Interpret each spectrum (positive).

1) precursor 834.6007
86.0950 8
125.0000 7 C2H6O4P+
130.1051 3
184.0732 100
185.0778 7
463.3471 3
779.5376 3
830.5054 3
832.5801 15
834.5980 13 precursor
-> [M+H]+ of PC 40:6, C48H84NO8P (rule-based lipid annotation). tR 9.5 min.

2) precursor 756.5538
86.0945 5
125.0002 10 C2H6O4P+
166.0633 4 C5H13NO3P+
181.0840 3
184.0735 100
185.0756 10
480.9510 3
557.3007 3
747.8596 3
756.5563 29 precursor
-> Lipid: PC 34:3 (C42H78NO8P, [M+H]+). Sum composition; the individual chains are not resolved. tR 7.8 min.

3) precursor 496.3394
104.1075 15 C5H14NO+
124.9993 9 C2H6O4P+
184.0731 76
185.0743 7
258.1083 4
285.0423 4
313.2811 6
465.7009 4
478.3367 11
496.3417 100 precursor
-> Lipid: LPC 16:0 (C24H50NO7P, [M+H]+). tR 7.8 min.

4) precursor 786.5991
124.9996 10 C2H6O4P+
184.0738 100
185.0756 10
334.8423 5
359.2987 4
737.9280 5
782.5710 7
783.5270 4
784.5891 12
786.6030 7 precursor
-> PC 36:2, C44H84NO8P, [M+H]+; phosphatidylcholine by its class-specific fragments. tR 7.9 min.

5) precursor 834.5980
101.0725 6
129.1025 9
184.0739 100
278.1724 6
371.2234 6 C23H31O4+
767.0473 7
831.5710 9
832.5844 12
832.6166 11
834.5966 26 precursor
-> Level 3: PC 40:6 | C48H84NO8P | [M+H]+. tR 8.5 min.

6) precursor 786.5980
124.9999 6 C2H6O4P+
184.0738 100
185.0780 8
186.0786 3
782.5753 17
783.5779 13
784.5853 18
786.6035 10 precursor
-> PC 36:2, C44H84NO8P, [M+H]+; phosphatidylcholine by its class-specific fragments. tR 8.4 min.

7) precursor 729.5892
86.0944 4
124.9994 11 C2H6O4P+
184.0739 100
185.0768 8
343.7973 2
726.5662 10
729.5899 19
-> Level 3: SM 36:2;O2 | C41H81N2O6P | [M+H]+. tR 8.3 min.

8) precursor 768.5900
124.9998 6 C2H6O4P+
184.0732 100
185.0753 7
764.5596 2
765.5651 4
766.5659 3
768.5910 19 precursor
-> [M+H]+ of PC O-36:4, C44H82NO7P (rule-based lipid annotation). Only the total of carbons and double bonds is known. tR 10.2 min.

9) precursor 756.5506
124.9989 15 C2H6O4P+
139.1203 6
184.0724 100
185.0785 19
254.7964 7
329.1712 6 C13H30O7P+
402.9156 6
627.0343 7
751.7343 7
756.5572 19 precursor
-> Level 3: PC 34:3 | C42H78NO8P | [M+H]+. tR 7.4 min.

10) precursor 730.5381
159.0872 4
165.1248 5
184.0744 100
185.0750 8
229.0616 5 C10H14O4P+
260.8665 5
342.8313 5
376.0229 4
651.2173 5
730.5330 14 precursor
-> PC 32:2, C40H76NO8P, [M+H]+; phosphatidylcholine by its class-specific fragments. tR 8.0 min.

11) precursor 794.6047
124.9991 17 C2H6O4P+
129.1021 11
184.0738 100
185.0796 18
476.7590 9
489.2587 9
706.4056 15
751.1873 9
775.3787 10
794.6072 42 precursor
-> [M+H]+ of PC O-38:5, C46H84NO7P (rule-based lipid annotation). Sum composition; the individual chains are not resolved. tR 7.9 min.

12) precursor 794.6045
86.0584 3
86.0964 3
104.1077 3
125.0000 5 C2H6O4P+
184.0738 100
185.0794 5
186.0868 3
791.5482 2
792.5900 4
794.6047 30 precursor
-> [M+H]+ of PC O-38:5, C46H84NO7P (rule-based lipid annotation). Only the total of carbons and double bonds is known. tR 8.9 min.

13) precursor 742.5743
124.9998 11 C2H6O4P+
184.0741 100
185.0771 6
224.0134 3
337.2241 3
478.3309 4 C24H49NO6P+
506.9392 3
574.7255 3
735.1136 4
742.5710 22 precursor
-> ether phosphatidylcholine; PC O-34:3; C42H80NO7P; [M+H]+. Only the total of carbons and double bonds is known. tR 9.1 min.

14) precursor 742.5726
166.0651 9 C12H8N+
173.1278 8
184.0744 100
187.0653 8
380.9281 9
387.9699 12
733.4669 11
739.3947 10
740.9058 14
742.5757 25 precursor
-> [M+H]+ of PC O-34:3, C42H80NO7P (rule-based lipid annotation). Sum composition; the individual chains are not resolved. tR 8.3 min.

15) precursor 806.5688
86.0963 9 C5H12N+
124.9982 9
146.9817 10
184.0735 100
185.0739 4
621.4777 3
804.5548 17
806.5732 20 precursor
-> C46H81NO8P+; most likely C46H80NO8P as [M+H]+. No structure assigned. Likely class: Glycerophospholipids. Estimated probability 0.92. tR 9.3 min.

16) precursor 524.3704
104.1078 37 C5H14NO+
184.0746 100
255.2273 24
261.1209 19
387.6766 18
501.2831 22
507.5048 23
520.0573 19
521.3149 19
524.3737 81 precursor
-> Lipid: LPC 18:0 (C26H54NO7P, [M+H]+). tR 8.8 min.

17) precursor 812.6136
86.0968 3
125.0000 7 C2H6O4P+
184.0734 100
185.0763 14
186.0784 6
808.5776 16
809.5832 6
810.6007 5
812.6097 5 precursor
-> Lipid: PC 38:3 (C46H86NO8P, [M+H]+). Sum composition; the individual chains are not resolved. tR 10.4 min.

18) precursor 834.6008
86.0968 5 C5H12N+
125.0003 12 C2H6O4P+
146.9785 3
184.0736 100
185.0760 6
478.3336 4
550.3312 5 C30H49NO6P+
830.5634 6
832.5709 6
834.5977 16 precursor
-> Lipid PC 40:6 (C48H84NO8P, [M+H]+); chains and positions are not fixed. Estimated probability 0.95. tR 10.1 min.

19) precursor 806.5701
86.0966 3
124.9997 7 C2H6O4P+
146.9827 5
166.0649 2
184.0738 100
185.0761 5
745.4813 2
804.5540 16
806.5707 39 precursor
-> C46H81NO8P+; most likely C46H80NO8P as [M+H]+. No structure assigned. Likely class: Glycerophospholipids. Estimated probability 0.94. tR 9.7 min.

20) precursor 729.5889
125.0002 22 C2H6O4P+
129.0611 3
184.0733 100
243.1822 3
322.9730 3
350.6898 3
407.0604 3
454.2703 3
569.2900 3
729.5821 10 precursor
-> sphingomyelin; SM 36:2;O2; C41H81N2O6P; [M+H]+. Only the total of carbons and double bonds is known. tR 7.9 min.

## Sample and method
Mass spectrometer: maXis 4G
Sample metadata: run type: blank
Data set: Nobel twin study blood plasma
Keywords: blood, serum, twins, NAFLD, Cirrhosis
Repository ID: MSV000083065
